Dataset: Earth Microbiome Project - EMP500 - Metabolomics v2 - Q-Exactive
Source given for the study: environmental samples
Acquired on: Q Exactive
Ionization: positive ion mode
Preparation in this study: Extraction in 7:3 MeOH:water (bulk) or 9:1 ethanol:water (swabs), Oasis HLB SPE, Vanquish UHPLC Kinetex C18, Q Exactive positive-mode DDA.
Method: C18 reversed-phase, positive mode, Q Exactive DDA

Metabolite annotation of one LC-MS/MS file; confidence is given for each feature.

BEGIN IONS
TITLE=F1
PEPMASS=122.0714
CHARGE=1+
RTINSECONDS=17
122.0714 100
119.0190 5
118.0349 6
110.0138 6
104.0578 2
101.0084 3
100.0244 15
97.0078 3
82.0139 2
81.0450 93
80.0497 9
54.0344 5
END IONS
The ion is C6H8N3+.
Assigned peaks: 54.0344 = C3H4N+ loss of C3H4N2 | 80.0497 = C5H6N+ loss of CH2N2 | 81.0450 = C4H5N2+ loss of C2H3N | 122.0714 = C6H8N3+ (precursor)

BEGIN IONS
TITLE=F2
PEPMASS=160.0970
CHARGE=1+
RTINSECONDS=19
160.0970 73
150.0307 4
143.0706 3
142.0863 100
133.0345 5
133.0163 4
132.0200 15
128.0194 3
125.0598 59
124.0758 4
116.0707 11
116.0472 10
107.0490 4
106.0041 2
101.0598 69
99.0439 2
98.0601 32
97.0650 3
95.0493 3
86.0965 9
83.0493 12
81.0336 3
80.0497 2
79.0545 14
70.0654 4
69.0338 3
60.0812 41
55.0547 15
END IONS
C7H14NO3+; most likely C7H13NO3 as [M+H]+. No structure assigned.
Assigned peaks: 55.0547 = C4H7+ loss of C3H7NO3 | 60.0812 = C3H10N+ loss of C4H4O3 | 79.0545 = C6H7+ loss of CH7NO3 | 83.0493 = C5H7O+ loss of C2H7NO2 | 86.0965 = C5H12N+ loss of C2H2O3 | 98.0601 = C5H8NO+ loss of C2H6O2 | 101.0598 = C5H9O2+ loss of C2H5NO | 107.0490 = C7H7O+ loss of 2 H2O + NH3 | 116.0707 = C5H10NO2+ loss of C2H4O | 124.0758 = C7H10NO+ loss of 2 H2O | 125.0598 = C7H9O2+ loss of H2O + NH3 | 142.0863 = C7H12NO2+ loss of H2O | 160.0970 = C7H14NO3+ (precursor)

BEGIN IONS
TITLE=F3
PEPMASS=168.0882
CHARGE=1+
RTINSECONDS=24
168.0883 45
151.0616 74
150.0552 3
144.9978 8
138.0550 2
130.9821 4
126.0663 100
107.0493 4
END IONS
C6H10N5O+; most likely C6H9N5O as [M+H]+. No structure assigned.
Assigned peaks: 126.0663 = C5H8N3O+ loss of CH2N2 | 151.0616 = C6H7N4O+ loss of NH3 | 168.0883 = C6H10N5O+ (precursor)

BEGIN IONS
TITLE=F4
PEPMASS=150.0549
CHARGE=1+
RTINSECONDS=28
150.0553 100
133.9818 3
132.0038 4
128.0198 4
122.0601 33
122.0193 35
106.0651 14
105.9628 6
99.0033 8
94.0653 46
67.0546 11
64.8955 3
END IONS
The ion is C8H8NO2+.
Possible structures for C8H9NO3 [M+H-H2O]+ (probability): Pyridoxal, Cc1ncc(CO)c(C=O)c1O, p=0.30 | none of these, p=0.70
Assigned peaks: 67.0546 = C5H7+ loss of C3HNO2 | 94.0653 = C6H8N+ loss of C2O2 | 106.0651 = C7H8N+ loss of CO2 | 122.0601 = C7H8NO+ loss of CO | 150.0553 = C8H8NO2+ (precursor)

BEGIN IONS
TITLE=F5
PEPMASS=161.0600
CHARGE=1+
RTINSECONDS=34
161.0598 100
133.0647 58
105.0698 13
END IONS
The ion is C10H9O2+.
Assigned peaks: 105.0698 = C8H9+ loss of C2O2 | 133.0647 = C9H9O+ loss of CO | 161.0598 = C10H9O2+ (precursor)

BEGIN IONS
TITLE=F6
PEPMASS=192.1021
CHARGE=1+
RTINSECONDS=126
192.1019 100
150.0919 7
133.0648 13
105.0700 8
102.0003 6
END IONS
The ion is C11H14NO2+.
Assigned peaks: 105.0700 = C8H9+ loss of C3H5NO2 | 133.0648 = C9H9O+ loss of C2H5NO | 150.0919 = C9H12NO+ loss of C2H2O | 192.1019 = C11H14NO2+ (precursor)

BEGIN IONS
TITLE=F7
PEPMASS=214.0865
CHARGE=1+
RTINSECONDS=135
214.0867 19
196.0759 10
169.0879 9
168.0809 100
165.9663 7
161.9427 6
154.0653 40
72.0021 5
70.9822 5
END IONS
C13H12NO2+; most likely C13H11NO2 as [M+H]+. No structure assigned.
Assigned peaks: 154.0653 = C11H8N+ loss of C2H4O2 | 168.0809 = C12H10N+ loss of CH2O2 | 196.0759 = C13H10NO+ loss of H2O | 214.0867 = C13H12NO2+ (precursor)

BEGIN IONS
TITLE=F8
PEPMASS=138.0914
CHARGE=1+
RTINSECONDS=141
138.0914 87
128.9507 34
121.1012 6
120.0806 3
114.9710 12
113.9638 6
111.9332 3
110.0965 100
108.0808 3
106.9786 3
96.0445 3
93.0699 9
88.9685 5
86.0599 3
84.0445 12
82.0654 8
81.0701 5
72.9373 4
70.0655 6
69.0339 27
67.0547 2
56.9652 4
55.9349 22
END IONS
The ion is C8H12NO+.
Assigned peaks: 69.0339 = C4H5O+ loss of C4H7N | 70.0655 = C4H8N+ loss of C4H4O | 81.0701 = C6H9+ loss of C2H3NO | 82.0654 = C5H8N+ loss of C3H4O | 84.0445 = C4H6NO+ loss of C4H6 | 93.0699 = C7H9+ loss of CH3NO | 110.0965 = C7H12N+ loss of CO | 138.0914 = C8H12NO+ (precursor)

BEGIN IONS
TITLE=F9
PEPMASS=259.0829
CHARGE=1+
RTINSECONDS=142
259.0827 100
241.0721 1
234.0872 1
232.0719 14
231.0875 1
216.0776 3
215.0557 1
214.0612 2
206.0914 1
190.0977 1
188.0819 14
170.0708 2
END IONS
C12H11N4O3+; most likely C12H10N4O3 as [M+H]+. No structure assigned.
Possible structures for C12H10N4O3 [M+H]+ (probability): 8-methoxy-7-methyl-1H-benzo[g]pteridine-2,4-dione, COc1cc2nc3[nH]c(=O)[nH]c(=O)c3nc2cc1C, p=0.10 | 11-hydroxylumichrome, Cc1cc2nc3[nH]c(=O)[nH]c(=O)c3nc2cc1CO, p=0.07 | none of these, p=0.83
Assigned peaks: 170.0708 = C10H8N3+ loss of C2H3NO3 | 188.0819 = C10H10N3O+ loss of C2HNO2 | 214.0612 = C11H8N3O2+ loss of CH3NO | 216.0776 = C11H10N3O2+ loss of HNCO | 231.0875 = C11H11N4O2+ loss of CO | 232.0719 = C11H10N3O3+ loss of HCN | 241.0721 = C12H9N4O2+ loss of H2O | 259.0827 = C12H11N4O3+ (precursor)

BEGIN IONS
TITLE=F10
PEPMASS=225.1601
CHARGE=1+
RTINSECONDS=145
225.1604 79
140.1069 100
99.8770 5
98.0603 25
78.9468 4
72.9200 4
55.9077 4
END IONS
The ion is C12H21N2O2+.
Possible structures for C12H20N2O2 [M+H]+ (probability): 1-[4-(2-oxopyrrolidin-1-yl)butyl]pyrrolidin-2-one, O=C1CCCN1CCCCN1CCCC1=O, p=0.22 | 1-[3-(2-oxopyrrolidin-1-yl)butyl]pyrrolidin-2-one, CC(CCN1CCCC1=O)N1CCCC1=O, p=0.14 | 1-[2-methyl-3-(2-oxopyrrolidin-1-yl)propyl]pyrrolidin-2-one, CC(CN1CCCC1=O)CN1CCCC1=O, p=0.08 | none of these, p=0.56
Assigned peaks: 98.0603 = C5H8NO+ loss of C7H13NO | 140.1069 = C8H14NO+ loss of C4H7NO | 225.1604 = C12H21N2O2+ (precursor)

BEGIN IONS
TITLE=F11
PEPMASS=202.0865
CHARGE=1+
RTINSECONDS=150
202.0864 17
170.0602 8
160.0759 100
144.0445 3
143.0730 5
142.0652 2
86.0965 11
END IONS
The ion is C12H12NO2+. Class: Indoles and derivatives.
Assigned peaks: 160.0759 = C10H10NO+ loss of C2H2O | 170.0602 = C11H8NO+ loss of CH4O | 202.0864 = C12H12NO2+ (precursor)

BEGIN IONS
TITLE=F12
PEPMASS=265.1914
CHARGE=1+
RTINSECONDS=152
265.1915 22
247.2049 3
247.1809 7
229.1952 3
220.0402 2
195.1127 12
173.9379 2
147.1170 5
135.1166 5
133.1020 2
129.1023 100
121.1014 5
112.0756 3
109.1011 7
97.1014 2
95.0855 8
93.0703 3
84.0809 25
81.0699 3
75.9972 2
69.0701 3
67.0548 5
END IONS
The ion is C15H25N2O2+.
Assigned peaks: 67.0548 = C5H7+ loss of C10H18N2O2 | 84.0809 = C5H10N+ loss of C10H15NO2 | 95.0855 = C7H11+ loss of C8H14N2O2 | 109.1011 = C8H13+ loss of C7H12N2O2 | 129.1023 = C6H13N2O+ loss of C9H12O | 135.1166 = C10H15+ loss of C5H10N2O2 | 147.1170 = C11H15+ loss of C4H10N2O2 | 195.1127 = C10H15N2O2+ loss of C5H10 | 247.1809 = C15H23N2O+ loss of H2O | 265.1915 = C15H25N2O2+ (precursor)

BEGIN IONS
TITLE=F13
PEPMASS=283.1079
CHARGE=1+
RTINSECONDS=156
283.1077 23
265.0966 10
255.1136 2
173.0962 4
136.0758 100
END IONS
The ion is C16H15N2O3+.
Assigned peaks: 136.0758 = C8H10NO+ loss of C8H5NO2 | 173.0962 = C12H13O+ loss of C4H2N2O2 | 265.0966 = C16H13N2O2+ loss of H2O | 283.1077 = C16H15N2O3+ (precursor)

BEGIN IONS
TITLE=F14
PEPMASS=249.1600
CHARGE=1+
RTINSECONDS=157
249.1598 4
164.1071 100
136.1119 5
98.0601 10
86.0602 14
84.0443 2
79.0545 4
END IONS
C14H21N2O2+; most likely C14H20N2O2 as [M+H]+. No structure assigned.
Assigned peaks: 86.0602 = C4H8NO+ loss of C10H13NO | 98.0601 = C5H8NO+ loss of C9H13NO | 136.1119 = C9H14N+ loss of C5H7NO2 | 164.1071 = C10H14NO+ loss of C4H7NO | 249.1598 = C14H21N2O2+ (precursor)

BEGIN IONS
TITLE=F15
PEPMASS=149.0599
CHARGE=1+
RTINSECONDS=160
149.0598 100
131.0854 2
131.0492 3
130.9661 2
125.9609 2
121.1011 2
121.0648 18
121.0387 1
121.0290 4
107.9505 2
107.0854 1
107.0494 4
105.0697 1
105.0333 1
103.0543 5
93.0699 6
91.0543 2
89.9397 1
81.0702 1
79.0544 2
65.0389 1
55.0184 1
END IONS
The ion is C9H9O2+.
Assigned peaks: 55.0184 = C3H3O+ loss of C6H6O | 65.0389 = C5H5+ loss of C4H4O2 | 79.0544 = C6H7+ loss of C3H2O2 | 91.0543 = C7H7+ loss of C2H2O2 | 93.0699 = C7H9+ loss of C2O2 | 103.0543 = C8H7+ loss of CH2O2 | 105.0333 = C7H5O+ loss of C2H4O | 105.0697 = C8H9+ loss of CO2 | 107.0494 = C7H7O+ loss of C2H2O | 121.0290 = C7H5O2+ loss of C2H4 | 121.0648 = C8H9O+ loss of CO | 131.0492 = C9H7O+ loss of H2O | 149.0598 = C9H9O2+ (precursor)

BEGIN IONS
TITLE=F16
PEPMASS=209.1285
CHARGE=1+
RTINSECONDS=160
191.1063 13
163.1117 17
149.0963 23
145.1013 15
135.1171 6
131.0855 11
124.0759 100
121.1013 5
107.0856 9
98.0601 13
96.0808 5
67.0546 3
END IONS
Ion formula probably C11H17N2O2+.
Assigned peaks: 96.0808 = C6H10N+ loss of C5H7NO2 | 98.0601 = C5H8NO+ loss of C6H9NO | 107.0856 = C8H11+ loss of C3H6N2O2 | 124.0759 = C7H10NO+ loss of C4H7NO | 131.0855 = C10H11+ loss of CH6N2O2 | 135.1171 = C10H15+ loss of CH2N2O2 | 149.0963 = C10H13O+ loss of CH4N2O

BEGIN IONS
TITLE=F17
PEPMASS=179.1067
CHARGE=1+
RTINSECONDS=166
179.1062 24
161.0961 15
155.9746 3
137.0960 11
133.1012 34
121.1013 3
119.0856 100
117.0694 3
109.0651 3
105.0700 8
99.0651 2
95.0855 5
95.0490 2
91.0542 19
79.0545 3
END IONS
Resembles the [M+H-H2O]+ spectrum of 3-hydroxy-4,6-nonadienoic acid (CCC=CC=CC(O)CC(=O)O, m/z 153.0910); the precursor differs by +C2H2. 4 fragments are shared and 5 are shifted. That gives C11H15O2+. Likely change: C2H2 more (two carbons and a double bond). The formula is firmer than the structure.
Assigned peaks: 79.0545 = C6H7+ loss of C5H8O2 | 91.0542 = C7H7+ loss of C4H8O2 | 95.0490 = C6H7O+ loss of C5H8O | 105.0700 = C8H9+ loss of C3H6O2 | 109.0651 = C7H9O+ loss of C4H6O | 117.0694 = C9H9+ loss of C2H6O2 | 119.0856 = C9H11+ loss of C2H4O2 | 133.1012 = C10H13+ loss of CH2O2 | 137.0960 = C9H13O+ loss of C2H2O | 161.0961 = C11H13O+ loss of H2O | 179.1062 = C11H15O2+ (precursor)

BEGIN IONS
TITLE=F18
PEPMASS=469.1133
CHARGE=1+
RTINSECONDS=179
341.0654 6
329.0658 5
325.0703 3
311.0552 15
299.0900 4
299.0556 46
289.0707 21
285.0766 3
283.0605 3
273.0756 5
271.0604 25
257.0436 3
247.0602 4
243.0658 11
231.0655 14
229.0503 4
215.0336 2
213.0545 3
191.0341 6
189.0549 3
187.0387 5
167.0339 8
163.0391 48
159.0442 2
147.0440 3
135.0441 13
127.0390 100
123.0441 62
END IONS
C24H21O10+; most likely C24H20O10 as [M+H]+. No structure assigned.
Assigned peaks: 123.0441 = C7H7O2+ | 127.0390 = C6H7O3+ | 135.0441 = C8H7O2+ | 163.0391 = C9H7O3+ | 167.0339 = C8H7O4+ | 187.0387 = C11H7O3+ | 191.0341 = C10H7O4+ | 231.0655 = C13H11O4+ | 243.0658 = C14H11O4+ | 271.0604 = C15H11O5+ loss of C9H10O5 | 273.0756 = C15H13O5+ loss of C9H8O5 | 289.0707 = C15H13O6+ loss of C9H8O4 | 299.0556 = C16H11O6+ loss of C8H10O4 | 311.0552 = C17H11O6+ loss of C7H10O4 | 329.0658 = C17H13O7+ loss of C7H8O3 | 341.0654 = C18H13O7+ loss of C6H8O3

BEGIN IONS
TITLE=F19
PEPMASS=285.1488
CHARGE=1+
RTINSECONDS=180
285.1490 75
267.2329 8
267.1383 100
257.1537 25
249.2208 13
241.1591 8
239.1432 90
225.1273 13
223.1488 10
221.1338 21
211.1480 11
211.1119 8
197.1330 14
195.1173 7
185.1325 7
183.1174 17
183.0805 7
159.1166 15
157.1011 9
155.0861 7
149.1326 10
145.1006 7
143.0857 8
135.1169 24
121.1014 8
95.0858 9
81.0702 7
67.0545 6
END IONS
The ion is C18H21O3+.
Assigned peaks: 67.0545 = C5H7+ | 81.0702 = C6H9+ | 95.0858 = C7H11+ loss of C11H10O3 | 135.1169 = C10H15+ loss of C8H6O3 | 143.0857 = C11H11+ loss of C7H10O3 | 145.1006 = C11H13+ loss of C7H8O3 | 149.1326 = C11H17+ loss of C7H4O3 | 155.0861 = C12H11+ loss of C6H10O3 | 157.1011 = C12H13+ loss of C6H8O3 | 159.1166 = C12H15+ loss of C6H6O3 | 183.0805 = C13H11O+ loss of C5H10O2 | 183.1174 = C14H15+ loss of C4H6O3 | 185.1325 = C14H17+ loss of C4H4O3 | 195.1173 = C15H15+ loss of C3H6O3 | 197.1330 = C15H17+ loss of C3H4O3 | 211.1119 = C15H15O+ loss of C3H6O2 | 211.1480 = C16H19+ loss of C2H2O3 | 223.1488 = C17H19+ loss of CH2O3 | 225.1273 = C16H17O+ loss of C2H4O2 | 239.1432 = C17H19O+ loss of CH2O2 | 241.1591 = C17H21O+ loss of CO2 | 257.1537 = C17H21O2+ loss of CO | 267.1383 = C18H19O2+ loss of H2O | 285.1490 = C18H21O3+ (precursor)

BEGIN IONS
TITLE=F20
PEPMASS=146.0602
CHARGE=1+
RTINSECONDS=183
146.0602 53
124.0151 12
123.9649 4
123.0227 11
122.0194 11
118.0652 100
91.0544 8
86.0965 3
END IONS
The ion is C9H8NO+. Class: Indoles and derivatives.
Assigned peaks: 91.0544 = C7H7+ loss of C2HNO | 118.0652 = C8H8N+ loss of CO | 146.0602 = C9H8NO+ (precursor)

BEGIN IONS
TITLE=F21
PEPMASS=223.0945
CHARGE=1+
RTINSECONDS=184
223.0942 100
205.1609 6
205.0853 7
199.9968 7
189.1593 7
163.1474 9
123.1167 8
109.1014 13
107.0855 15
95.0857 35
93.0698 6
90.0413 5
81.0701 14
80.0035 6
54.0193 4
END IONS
The ion is C10H16NaO4+. Another ion of the same compound would help confirm this.
Assigned peaks: 81.0701 = C6H9+ loss of C4H7NaO4 | 93.0698 = C7H9+ loss of C3H7NaO4 | 95.0857 = C7H11+ loss of C3H5NaO4 | 107.0855 = C8H11+ loss of C2H5NaO4 | 109.1014 = C8H13+ loss of C2H3NaO4 | 223.0942 = C10H16NaO4+ (precursor)

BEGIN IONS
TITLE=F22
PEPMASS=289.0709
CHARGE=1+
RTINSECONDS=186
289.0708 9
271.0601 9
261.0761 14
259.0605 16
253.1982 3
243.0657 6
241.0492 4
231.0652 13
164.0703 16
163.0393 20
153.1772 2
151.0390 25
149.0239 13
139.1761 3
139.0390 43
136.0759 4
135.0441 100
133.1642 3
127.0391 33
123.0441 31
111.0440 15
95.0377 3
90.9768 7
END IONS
C15H13O6+; most likely C15H12O6 as [M+H]+. No structure assigned.
Possible structures for C15H12O6 [M+H]+ (probability): 2-(3,4-dihydroxyphenyl)-2H-chromene-3,5,7-triol, OC1=Cc2c(O)cc(O)cc2OC1c1ccc(O)c(O)c1, p=0.12 | Oc1ccc2c(c1)OC1c3c(O)cc(O)cc3OC2C1O, p=0.06 | 2-(2,6-dihydroxyphenyl)-5,7-dihydroxy-4H-chromen-3-one, O=C1Cc2c(O)cc(O)cc2OC1c1c(O)cccc1O, p=0.05 | none of these, p=0.77
Assigned peaks: 111.0440 = C6H7O2+ loss of C9H6O4 | 123.0441 = C7H7O2+ loss of C8H6O4 | 127.0391 = C6H7O3+ loss of C9H6O3 | 135.0441 = C8H7O2+ loss of C7H6O4 | 139.0390 = C7H7O3+ loss of C8H6O3 | 149.0239 = C8H5O3+ loss of C7H8O3 | 151.0390 = C8H7O3+ loss of C7H6O3 | 163.0393 = C9H7O3+ loss of C6H6O3 | 231.0652 = C13H11O4+ loss of C2H2O2 | 243.0657 = C14H11O4+ loss of CH2O2 | 259.0605 = C14H11O5+ loss of CH2O | 261.0761 = C14H13O5+ loss of CO | 271.0601 = C15H11O5+ loss of H2O | 289.0708 = C15H13O6+ (precursor)
